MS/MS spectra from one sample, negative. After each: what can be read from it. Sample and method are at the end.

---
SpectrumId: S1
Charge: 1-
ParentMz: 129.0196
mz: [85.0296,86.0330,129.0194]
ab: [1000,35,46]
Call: C5H5O4-; most likely C5H6O4 as [M-H]-. No structure assigned. Collision energy 27.5.
Structure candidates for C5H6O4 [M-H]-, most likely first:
  Citraconic acid, CC(=CC(=O)O)C(=O)O: 0.37
  Itaconic acid, C=C(CC(=O)O)C(=O)O: 0.06
  none of these: 0.57
Peak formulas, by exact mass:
  85.0296 C4H5O2- (loss of CO2)
  129.0194 C5H5O4- (precursor)

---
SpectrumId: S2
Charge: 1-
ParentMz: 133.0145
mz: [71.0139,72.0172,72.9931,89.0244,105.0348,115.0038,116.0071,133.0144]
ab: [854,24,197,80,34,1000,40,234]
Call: Composition C4H5O5-; not identified further. Collision energy 27.5.
Peak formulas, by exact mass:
  71.0139 C3H3O2- (loss of CH2O3)
  72.9931 C2HO3- (loss of C2H4O2)
  89.0244 C3H5O3- (loss of CO2)
  115.0038 C4H3O4- (loss of H2O)
  133.0144 C4H5O5- (precursor)

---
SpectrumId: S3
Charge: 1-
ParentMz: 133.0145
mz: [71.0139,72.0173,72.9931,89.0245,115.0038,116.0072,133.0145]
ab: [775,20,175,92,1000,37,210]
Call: Composition C4H5O5-; not identified further. Likely class: Hydroxy acids and derivatives. Collision energy 27.5.
Peak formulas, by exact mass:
  71.0139 C3H3O2- (loss of CH2O3)
  72.9931 C2HO3- (loss of C2H4O2)
  89.0245 C3H5O3- (loss of CO2)
  115.0038 C4H3O4- (loss of H2O)
  133.0145 C4H5O5- (precursor)

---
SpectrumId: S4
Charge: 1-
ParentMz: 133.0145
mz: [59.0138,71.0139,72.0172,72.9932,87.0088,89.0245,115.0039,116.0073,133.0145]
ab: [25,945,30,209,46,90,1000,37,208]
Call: Composition C4H5O5-; not identified further. Likely class: Hydroxy acids and derivatives. Collision energy 27.5.
Peak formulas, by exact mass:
  71.0139 C3H3O2- (loss of CH2O3)
  72.9932 C2HO3- (loss of C2H4O2)
  87.0088 C3H3O3- (loss of CH2O2)
  89.0245 C3H5O3- (loss of CO2)
  115.0039 C4H3O4- (loss of H2O)
  133.0145 C4H5O5- (precursor)

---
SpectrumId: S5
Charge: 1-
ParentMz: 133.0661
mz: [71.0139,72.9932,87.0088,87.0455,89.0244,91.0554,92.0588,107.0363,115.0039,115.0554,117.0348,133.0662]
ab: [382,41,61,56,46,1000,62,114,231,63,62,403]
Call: C9H9O-; most likely C9H10O as [M-H]-. No structure assigned. Collision energy 27.5.
Peak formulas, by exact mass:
  91.0554 C7H7- (loss of C2H2O)
  115.0554 C9H7- (loss of H2O)
  117.0348 C8H5O- (loss of CH4)
  133.0662 C9H9O- (precursor)

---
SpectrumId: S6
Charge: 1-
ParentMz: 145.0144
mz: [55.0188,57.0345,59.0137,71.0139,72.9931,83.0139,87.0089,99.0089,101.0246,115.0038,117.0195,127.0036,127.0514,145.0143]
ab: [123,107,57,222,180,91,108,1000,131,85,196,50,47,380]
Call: Composition C5H5O5-; not identified further. Collision energy 27.5.
Peak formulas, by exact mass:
  55.0188 C3H3O- (loss of C2H2O4)
  57.0345 C3H5O- (loss of C2O4)
  59.0137 C2H3O2- (loss of C3H2O3)
  71.0139 C3H3O2- (loss of C2H2O3)
  72.9931 C2HO3- (loss of C3H4O2)
  83.0139 C4H3O2- (loss of CH2O3)
  87.0089 C3H3O3- (loss of C2H2O2)
  99.0089 C4H3O3- (loss of CH2O2)
  101.0246 C4H5O3- (loss of CO2)
  115.0038 C4H3O4- (loss of CH2O)
  117.0195 C4H5O4- (loss of CO)
  127.0036 C5H3O4- (loss of H2O)
  145.0143 C5H5O5- (precursor)

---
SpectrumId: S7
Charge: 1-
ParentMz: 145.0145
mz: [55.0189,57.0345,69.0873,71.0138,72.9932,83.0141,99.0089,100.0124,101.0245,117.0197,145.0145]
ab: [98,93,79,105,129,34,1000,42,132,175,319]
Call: Composition C5H5O5-; not identified further. Collision energy 27.5.
Peak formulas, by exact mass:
  55.0189 C3H3O- (loss of C2H2O4)
  57.0345 C3H5O- (loss of C2O4)
  71.0138 C3H3O2- (loss of C2H2O3)
  72.9932 C2HO3- (loss of C3H4O2)
  99.0089 C4H3O3- (loss of CH2O2)
  101.0245 C4H5O3- (loss of CO2)
  117.0197 C4H5O4- (loss of CO)
  145.0145 C5H5O5- (precursor)

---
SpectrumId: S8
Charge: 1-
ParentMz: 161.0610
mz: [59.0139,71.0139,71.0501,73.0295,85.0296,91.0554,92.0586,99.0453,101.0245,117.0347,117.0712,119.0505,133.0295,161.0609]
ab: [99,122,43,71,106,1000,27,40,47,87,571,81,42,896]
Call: Composition C10H9O2-; not identified further. Collision energy 27.5.
Peak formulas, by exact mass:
  59.0139 C2H3O2-
  71.0139 C3H3O2- (loss of C7H6)
  73.0295 C3H5O2- (loss of C7H4)
  85.0296 C4H5O2- (loss of C6H4)
  91.0554 C7H7- (loss of C3H2O2)
  117.0347 C8H5O- (loss of C2H4O)
  117.0712 C9H9- (loss of CO2)
  119.0505 C8H7O- (loss of C2H2O)
  133.0295 C8H5O2- (loss of C2H4)
  161.0609 C10H9O2- (precursor)

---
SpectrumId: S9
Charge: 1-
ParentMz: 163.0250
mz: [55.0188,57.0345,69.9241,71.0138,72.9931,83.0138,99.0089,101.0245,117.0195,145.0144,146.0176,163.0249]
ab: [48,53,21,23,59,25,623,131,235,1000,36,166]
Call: Composition C5H7O6-; not identified further. Collision energy 27.5.
Peak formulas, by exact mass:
  55.0188 C3H3O-
  57.0345 C3H5O-
  72.9931 C2HO3- (loss of C3H6O3)
  99.0089 C4H3O3- (loss of CH2O2 + H2O)
  101.0245 C4H5O3- (loss of CH2O3)
  117.0195 C4H5O4- (loss of CH2O2)
  145.0144 C5H5O5- (loss of H2O)
  163.0249 C5H7O6- (precursor)

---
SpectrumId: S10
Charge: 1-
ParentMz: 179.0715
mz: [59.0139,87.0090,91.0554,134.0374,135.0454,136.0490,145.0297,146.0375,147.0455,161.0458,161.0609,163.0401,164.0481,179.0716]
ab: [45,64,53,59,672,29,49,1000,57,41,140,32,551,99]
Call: Composition C10H11O3-; not identified further. Collision energy 27.5.
Peak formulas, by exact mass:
  59.0139 C2H3O2-
  87.0090 C3H3O3- (loss of C7H8)
  91.0554 C7H7- (loss of C3H4O3)
  135.0454 C8H7O2- (loss of C2H4O)
  145.0297 C9H5O2- (loss of CH6O)
  146.0375 C9H6O2-•
  147.0455 C9H7O2- (loss of CH4O)
  161.0609 C10H9O2- (loss of H2O)
  164.0481 C9H8O3-•
  179.0716 C10H11O3- (precursor)

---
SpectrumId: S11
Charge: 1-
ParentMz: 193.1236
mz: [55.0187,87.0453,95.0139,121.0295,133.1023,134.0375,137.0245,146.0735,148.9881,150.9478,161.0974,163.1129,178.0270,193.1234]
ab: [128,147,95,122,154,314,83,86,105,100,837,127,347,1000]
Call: Composition C12H17O2-; not identified further. Collision energy 27.5.
Peak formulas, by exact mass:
  55.0187 C3H3O-
  87.0453 C4H7O2-
  95.0139 C5H3O2- (loss of C7H14)
  121.0295 C7H5O2- (loss of C5H12)
  133.1023 C10H13- (loss of C2H4O2)
  146.0735 C10H10O-•
  161.0974 C11H13O- (loss of CH4O)
  163.1129 C11H15O- (loss of CH2O)
  193.1234 C12H17O2- (precursor)

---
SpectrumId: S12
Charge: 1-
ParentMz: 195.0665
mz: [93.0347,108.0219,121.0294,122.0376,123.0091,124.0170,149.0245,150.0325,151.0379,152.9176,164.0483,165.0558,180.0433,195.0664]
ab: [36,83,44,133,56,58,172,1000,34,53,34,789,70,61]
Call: Composition C10H11O4-; not identified further. Collision energy 27.5.
Peak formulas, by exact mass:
  121.0294 C7H5O2- (loss of C3H6O2)
  122.0376 C7H6O2-•
  149.0245 C8H5O3- (loss of C2H6O)
  150.0325 C8H6O3-•
  165.0558 C9H9O3- (loss of CH2O)
  195.0664 C10H11O4- (precursor)

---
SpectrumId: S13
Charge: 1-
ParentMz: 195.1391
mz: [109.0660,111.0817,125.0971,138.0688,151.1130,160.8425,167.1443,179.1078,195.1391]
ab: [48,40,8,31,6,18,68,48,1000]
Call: Composition C12H19O2-; not identified further. Collision energy 27.5.
Peak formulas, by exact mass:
  109.0660 C7H9O- (loss of C5H10O)
  111.0817 C7H11O- (loss of C5H8O)
  125.0971 C8H13O- (loss of C4H6O)
  138.0688 C8H10O2-•
  151.1130 C10H15O- (loss of C2H4O)
  167.1443 C11H19O- (loss of CO)
  179.1078 C11H15O2- (loss of CH4)
  195.1391 C12H19O2- (precursor)

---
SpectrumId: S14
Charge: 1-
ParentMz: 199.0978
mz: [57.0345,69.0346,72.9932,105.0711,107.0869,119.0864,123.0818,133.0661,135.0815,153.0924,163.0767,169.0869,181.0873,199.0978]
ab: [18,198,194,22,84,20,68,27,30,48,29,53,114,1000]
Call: Composition C10H15O4-; not identified further. Collision energy 27.5.
Peak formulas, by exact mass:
  57.0345 C3H5O-
  69.0346 C4H5O-
  72.9932 C2HO3-
  105.0711 C8H9- (loss of C2H6O4)
  107.0869 C8H11- (loss of C2H4O4)
  119.0864 C9H11- (loss of CH4O4)
  123.0818 C8H11O- (loss of C2H4O3)
  133.0661 C9H9O- (loss of CH6O3)
  135.0815 C9H11O- (loss of CH2O2 + H2O)
  153.0924 C9H13O2- (loss of CH2O2)
  163.0767 C10H11O2- (loss of 2 H2O)
  169.0869 C9H13O3- (loss of CH2O)
  181.0873 C10H13O3- (loss of H2O)
  199.0978 C10H15O4- (precursor)

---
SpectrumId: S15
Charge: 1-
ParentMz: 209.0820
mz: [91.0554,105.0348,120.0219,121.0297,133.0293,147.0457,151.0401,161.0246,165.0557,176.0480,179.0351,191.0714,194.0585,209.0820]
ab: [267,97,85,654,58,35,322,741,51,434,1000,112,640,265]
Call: Composition C11H13O4-; not identified further. Likely class: Phenols. Collision energy 27.5.
Peak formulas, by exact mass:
  91.0554 C7H7-
  105.0348 C7H5O-
  121.0297 C7H5O2- (loss of C4H8O2)
  133.0293 C8H5O2- (loss of C3H8O2)
  151.0401 C8H7O3- (loss of C3H6O)
  161.0246 C9H5O3- (loss of C2H8O)
  165.0557 C9H9O3- (loss of C2H4O)
  176.0480 C10H8O3-•
  179.0351 C9H7O4- (loss of C2H6)
  191.0714 C11H11O3- (loss of H2O)
  194.0585 C10H10O4-•
  209.0820 C11H13O4- (precursor)

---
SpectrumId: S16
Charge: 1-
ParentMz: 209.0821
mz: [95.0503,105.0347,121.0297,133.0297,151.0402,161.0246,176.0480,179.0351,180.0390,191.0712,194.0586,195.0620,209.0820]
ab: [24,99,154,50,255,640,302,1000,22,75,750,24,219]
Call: Composition C11H13O4-; not identified further. Collision energy 27.5.
Peak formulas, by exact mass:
  105.0347 C7H5O-
  121.0297 C7H5O2- (loss of C4H8O2)
  133.0297 C8H5O2- (loss of C3H8O2)
  151.0402 C8H7O3- (loss of C3H6O)
  161.0246 C9H5O3- (loss of C2H8O)
  176.0480 C10H8O3-•
  179.0351 C9H7O4- (loss of C2H6)
  191.0712 C11H11O3- (loss of H2O)
  194.0586 C10H10O4-•
  209.0820 C11H13O4- (precursor)

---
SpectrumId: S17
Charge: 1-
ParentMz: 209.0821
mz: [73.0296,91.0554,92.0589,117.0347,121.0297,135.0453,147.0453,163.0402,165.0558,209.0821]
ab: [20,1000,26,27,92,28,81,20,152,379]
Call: Composition C11H13O4-; not identified further. Collision energy 27.5.
Peak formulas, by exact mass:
  91.0554 C7H7-
  121.0297 C7H5O2- (loss of C4H8O2)
  147.0453 C9H7O2- (loss of C2H6O2)
  165.0558 C9H9O3- (loss of C2H4O)
  209.0821 C11H13O4- (precursor)

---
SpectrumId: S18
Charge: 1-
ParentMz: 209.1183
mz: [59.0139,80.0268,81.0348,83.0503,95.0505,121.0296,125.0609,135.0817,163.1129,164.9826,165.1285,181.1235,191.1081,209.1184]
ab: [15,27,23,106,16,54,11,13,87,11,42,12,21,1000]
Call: Composition C12H17O3-; not identified further. Collision energy 27.5.
Peak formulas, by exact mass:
  59.0139 C2H3O2-
  80.0268 C5H4O-•
  81.0348 C5H5O-
  83.0503 C5H7O-
  95.0505 C6H7O-
  121.0296 C7H5O2- (loss of C5H12O)
  125.0609 C7H9O2- (loss of C5H8O)
  135.0817 C9H11O- (loss of C3H6O2)
  163.1129 C11H15O- (loss of CH2O2)
  165.1285 C11H17O- (loss of CO2)
  181.1235 C11H17O2- (loss of CO)
  191.1081 C12H15O2- (loss of H2O)
  209.1184 C12H17O3- (precursor)

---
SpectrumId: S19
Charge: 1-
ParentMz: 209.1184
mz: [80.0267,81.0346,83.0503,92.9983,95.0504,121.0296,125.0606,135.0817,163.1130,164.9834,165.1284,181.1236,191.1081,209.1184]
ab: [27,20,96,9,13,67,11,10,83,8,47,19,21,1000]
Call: Composition C12H17O3-; not identified further. Collision energy 27.5.
Peak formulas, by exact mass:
  80.0267 C5H4O-•
  81.0346 C5H5O-
  83.0503 C5H7O-
  95.0504 C6H7O-
  121.0296 C7H5O2- (loss of C5H12O)
  125.0606 C7H9O2- (loss of C5H8O)
  135.0817 C9H11O- (loss of C3H6O2)
  163.1130 C11H15O- (loss of CH2O2)
  165.1284 C11H17O- (loss of CO2)
  181.1236 C11H17O2- (loss of CO)
  191.1081 C12H15O2- (loss of H2O)
  209.1184 C12H17O3- (precursor)

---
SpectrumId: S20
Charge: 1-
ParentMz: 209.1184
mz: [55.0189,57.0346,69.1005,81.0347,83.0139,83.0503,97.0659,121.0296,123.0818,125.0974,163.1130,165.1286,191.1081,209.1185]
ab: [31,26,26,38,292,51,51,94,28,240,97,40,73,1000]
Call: Composition C12H17O3-; not identified further. Collision energy 27.5.
Peak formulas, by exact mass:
  55.0189 C3H3O-
  57.0346 C3H5O-
  81.0347 C5H5O-
  83.0139 C4H3O2-
  83.0503 C5H7O-
  97.0659 C6H9O-
  121.0296 C7H5O2- (loss of C5H12O)
  123.0818 C8H11O- (loss of C4H6O2)
  125.0974 C8H13O- (loss of C4H4O2)
  163.1130 C11H15O- (loss of CH2O2)
  165.1286 C11H17O- (loss of CO2)
  191.1081 C12H15O2- (loss of H2O)
  209.1185 C12H17O3- (precursor)

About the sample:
Species named by the depositors: Stachyurus yunnanensis
Instrument: Q Exactive
Study: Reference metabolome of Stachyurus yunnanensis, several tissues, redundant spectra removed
